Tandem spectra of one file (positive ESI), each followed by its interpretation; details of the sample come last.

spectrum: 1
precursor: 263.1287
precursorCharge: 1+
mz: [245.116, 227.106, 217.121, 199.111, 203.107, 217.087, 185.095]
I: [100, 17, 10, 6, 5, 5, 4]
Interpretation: Ion C15H19O4+, likely [M+H]+ of C15H18O4; structure open. RT 1981 s.
Assigned peaks: m/z 185.095 C13H13O+; m/z 199.111 C14H15O+; m/z 203.107 C13H15O2+; m/z 217.087 C13H13O3+; m/z 217.121 C14H17O2+; m/z 227.106 C15H15O2+; m/z 245.116 C15H17O3+

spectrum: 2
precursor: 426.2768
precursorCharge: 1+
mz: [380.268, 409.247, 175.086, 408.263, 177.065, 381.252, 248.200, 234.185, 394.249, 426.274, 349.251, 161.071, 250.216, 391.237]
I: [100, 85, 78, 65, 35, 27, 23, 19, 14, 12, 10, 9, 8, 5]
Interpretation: Composition C25H36N3O3+; not identified further. RT 1980 s.
Assigned peaks: m/z 161.071 C9H9N2O+; m/z 175.086 C10H11N2O+; m/z 177.065 C9H9N2O2+; m/z 234.185 C15H24NO+; m/z 248.200 C16H26NO+; m/z 250.216 C16H28NO+; m/z 380.268 C24H34N3O+; m/z 381.252 C24H33N2O2+; m/z 391.237 C25H31N2O2+; m/z 394.249 C24H32N3O2+; m/z 408.263 C25H34N3O2+; m/z 409.247 C25H33N2O3+; m/z 426.274 C25H36N3O3+ (precursor)

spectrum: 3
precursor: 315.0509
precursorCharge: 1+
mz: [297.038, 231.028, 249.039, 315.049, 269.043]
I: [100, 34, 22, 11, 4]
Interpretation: Ion C16H11O7+, likely [M+H]+ of C16H10O7; structure open. RT 1979 s.
Assigned peaks: m/z 231.028 C12H7O5+; m/z 249.039 C12H9O6+; m/z 269.043 C15H9O5+; m/z 297.038 C16H9O6+; m/z 315.049 C16H11O7+ (precursor)
Chance of each structure for C16H10O7 [M+H]+: 12% Cc1c2c(cc(O)c1-c1cc(O)cc(=O)o1)C(=O)C(=O)C=C2O; 8% Haematommone, CC(=O)c1c(O)cc2c(c1O)C(=O)c1c(O)cc(O)cc1C2=O; 80% not listed

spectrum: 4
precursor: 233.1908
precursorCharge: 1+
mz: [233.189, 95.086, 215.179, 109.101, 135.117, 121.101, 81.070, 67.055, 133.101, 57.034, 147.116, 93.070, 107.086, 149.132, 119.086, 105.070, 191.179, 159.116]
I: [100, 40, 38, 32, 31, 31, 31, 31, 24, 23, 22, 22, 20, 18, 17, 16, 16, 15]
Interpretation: Composition C16H25O+; not identified further. RT 1982 s.
Assigned peaks: m/z 57.034 C3H5O+; m/z 67.055 C5H7+; m/z 81.070 C6H9+; m/z 93.070 C7H9+; m/z 95.086 C7H11+; m/z 105.070 C8H9+; m/z 107.086 C8H11+; m/z 109.101 C8H13+; m/z 119.086 C9H11+; m/z 121.101 C9H13+; m/z 133.101 C10H13+; m/z 135.117 C10H15+; m/z 147.116 C11H15+; m/z 149.132 C11H17+; m/z 159.116 C12H15+; m/z 191.179 C14H23+; m/z 215.179 C16H23+; m/z 233.189 C16H25O+ (precursor)

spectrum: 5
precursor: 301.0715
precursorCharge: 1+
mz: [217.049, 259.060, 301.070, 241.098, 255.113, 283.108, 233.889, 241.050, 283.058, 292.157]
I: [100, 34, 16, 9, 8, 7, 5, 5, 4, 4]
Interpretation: Tentative composition C16H13O6+. RT 1981 s.
Assigned peaks: m/z 217.049 C12H9O4+; m/z 241.050 C14H9O4+; m/z 259.060 C14H11O5+; m/z 283.058 C16H11O5+; m/z 301.070 C16H13O6+ (precursor)

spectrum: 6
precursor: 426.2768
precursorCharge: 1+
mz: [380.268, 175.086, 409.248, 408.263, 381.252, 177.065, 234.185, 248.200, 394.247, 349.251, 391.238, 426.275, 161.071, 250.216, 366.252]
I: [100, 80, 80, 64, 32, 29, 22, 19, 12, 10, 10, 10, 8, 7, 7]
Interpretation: Composition C25H36N3O3+; not identified further. RT 1984 s.
Assigned peaks: m/z 161.071 C9H9N2O+; m/z 175.086 C10H11N2O+; m/z 177.065 C9H9N2O2+; m/z 234.185 C15H24NO+; m/z 248.200 C16H26NO+; m/z 250.216 C16H28NO+; m/z 366.252 C23H32N3O+; m/z 380.268 C24H34N3O+; m/z 381.252 C24H33N2O2+; m/z 391.238 C25H31N2O2+; m/z 394.247 C24H32N3O2+; m/z 408.263 C25H34N3O2+; m/z 409.248 C25H33N2O3+; m/z 426.275 C25H36N3O3+ (precursor)

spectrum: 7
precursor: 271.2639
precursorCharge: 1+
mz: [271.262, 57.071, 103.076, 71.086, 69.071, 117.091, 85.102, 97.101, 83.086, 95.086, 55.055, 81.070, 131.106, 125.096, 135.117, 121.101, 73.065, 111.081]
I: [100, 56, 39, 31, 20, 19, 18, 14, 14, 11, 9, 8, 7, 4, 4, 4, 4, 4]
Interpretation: Ion C17H35O2+, likely [M+H]+ of C17H34O2; structure open. Likely class: Fatty Acyls. RT 1983 s.
Assigned peaks: m/z 55.055 C4H7+; m/z 57.071 C4H9+; m/z 69.071 C5H9+; m/z 71.086 C5H11+; m/z 73.065 C4H9O+; m/z 81.070 C6H9+; m/z 83.086 C6H11+; m/z 85.102 C6H13+; m/z 95.086 C7H11+; m/z 97.101 C7H13+; m/z 103.076 C5H11O2+; m/z 111.081 C7H11O+; m/z 117.091 C6H13O2+; m/z 121.101 C9H13+; m/z 125.096 C8H13O+; m/z 131.106 C7H15O2+; m/z 135.117 C10H15+; m/z 271.262 C17H35O2+ (precursor)
Chance of each structure for C17H34O2 [M+H]+: 38% Methyl hexadecanoate, CCCCCCCCCCCCCCCC(=O)OC; 62% not listed

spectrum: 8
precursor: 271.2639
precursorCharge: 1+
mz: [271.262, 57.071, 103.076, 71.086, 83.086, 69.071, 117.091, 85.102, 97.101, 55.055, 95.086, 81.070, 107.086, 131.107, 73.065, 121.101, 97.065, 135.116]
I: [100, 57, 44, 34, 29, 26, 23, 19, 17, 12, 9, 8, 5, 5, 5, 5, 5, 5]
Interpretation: Ion C17H35O2+, likely [M+H]+ of C17H34O2; structure open. RT 1980 s.
Assigned peaks: m/z 55.055 C4H7+; m/z 57.071 C4H9+; m/z 69.071 C5H9+; m/z 71.086 C5H11+; m/z 73.065 C4H9O+; m/z 81.070 C6H9+; m/z 83.086 C6H11+; m/z 85.102 C6H13+; m/z 95.086 C7H11+; m/z 97.065 C6H9O+; m/z 97.101 C7H13+; m/z 103.076 C5H11O2+; m/z 107.086 C8H11+; m/z 117.091 C6H13O2+; m/z 121.101 C9H13+; m/z 131.107 C7H15O2+; m/z 135.116 C10H15+; m/z 271.262 C17H35O2+ (precursor)
Chance of each structure for C17H34O2 [M+H]+: 38% Methyl hexadecanoate, CCCCCCCCCCCCCCCC(=O)OC; 62% not listed

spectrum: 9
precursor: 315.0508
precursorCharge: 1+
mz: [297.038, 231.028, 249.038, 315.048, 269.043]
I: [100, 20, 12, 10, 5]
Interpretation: Ion C16H11O7+, likely [M+H]+ of C16H10O7; structure open. RT 1982 s.
Assigned peaks: m/z 231.028 C12H7O5+; m/z 249.038 C12H9O6+; m/z 269.043 C15H9O5+; m/z 297.038 C16H9O6+; m/z 315.048 C16H11O7+ (precursor)
Chance of each structure for C16H10O7 [M+H]+: 12% Cc1c2c(cc(O)c1-c1cc(O)cc(=O)o1)C(=O)C(=O)C=C2O; 8% Haematommone, CC(=O)c1c(O)cc2c(c1O)C(=O)c1c(O)cc(O)cc1C2=O; 80% not listed

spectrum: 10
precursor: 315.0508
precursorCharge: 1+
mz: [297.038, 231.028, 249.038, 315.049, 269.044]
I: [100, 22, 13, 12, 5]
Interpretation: Ion C16H11O7+, likely [M+H]+ of C16H10O7; structure open. RT 1981 s.
Assigned peaks: m/z 231.028 C12H7O5+; m/z 249.038 C12H9O6+; m/z 269.044 C15H9O5+; m/z 297.038 C16H9O6+; m/z 315.049 C16H11O7+ (precursor)
Chance of each structure for C16H10O7 [M+H]+: 12% Cc1c2c(cc(O)c1-c1cc(O)cc(=O)o1)C(=O)C(=O)C=C2O; 8% Haematommone, CC(=O)c1c(O)cc2c(c1O)C(=O)c1c(O)cc(O)cc1C2=O; 80% not listed

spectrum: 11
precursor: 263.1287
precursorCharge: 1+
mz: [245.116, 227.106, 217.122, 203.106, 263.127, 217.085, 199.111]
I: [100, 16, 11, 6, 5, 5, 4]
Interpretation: Ion C15H19O4+, likely [M+H]+ of C15H18O4; structure open. RT 1982 s.
Assigned peaks: m/z 199.111 C14H15O+; m/z 203.106 C13H15O2+; m/z 217.085 C13H13O3+; m/z 217.122 C14H17O2+; m/z 227.106 C15H15O2+; m/z 245.116 C15H17O3+; m/z 263.127 C15H19O4+ (precursor)

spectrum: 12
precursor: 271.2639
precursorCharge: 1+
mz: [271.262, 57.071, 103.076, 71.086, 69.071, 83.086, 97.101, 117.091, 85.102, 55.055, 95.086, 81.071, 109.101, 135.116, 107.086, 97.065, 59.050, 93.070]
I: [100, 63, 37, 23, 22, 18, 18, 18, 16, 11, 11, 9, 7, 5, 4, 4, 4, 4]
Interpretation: Ion C17H35O2+, likely [M+H]+ of C17H34O2; structure open. Likely class: Fatty Acyls. RT 1982 s.
Assigned peaks: m/z 55.055 C4H7+; m/z 57.071 C4H9+; m/z 59.050 C3H7O+; m/z 69.071 C5H9+; m/z 71.086 C5H11+; m/z 81.071 C6H9+; m/z 83.086 C6H11+; m/z 85.102 C6H13+; m/z 93.070 C7H9+; m/z 95.086 C7H11+; m/z 97.065 C6H9O+; m/z 97.101 C7H13+; m/z 103.076 C5H11O2+; m/z 107.086 C8H11+; m/z 109.101 C8H13+; m/z 117.091 C6H13O2+; m/z 135.116 C10H15+; m/z 271.262 C17H35O2+ (precursor)
Chance of each structure for C17H34O2 [M+H]+: 38% Methyl hexadecanoate, CCCCCCCCCCCCCCCC(=O)OC; 62% not listed

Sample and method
Organism: Streptomyces coelicolor
Instrument: Diones UltiMate 3000
Preparation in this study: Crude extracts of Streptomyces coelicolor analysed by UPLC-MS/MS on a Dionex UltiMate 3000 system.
Dataset: Streptomyces data August 2019
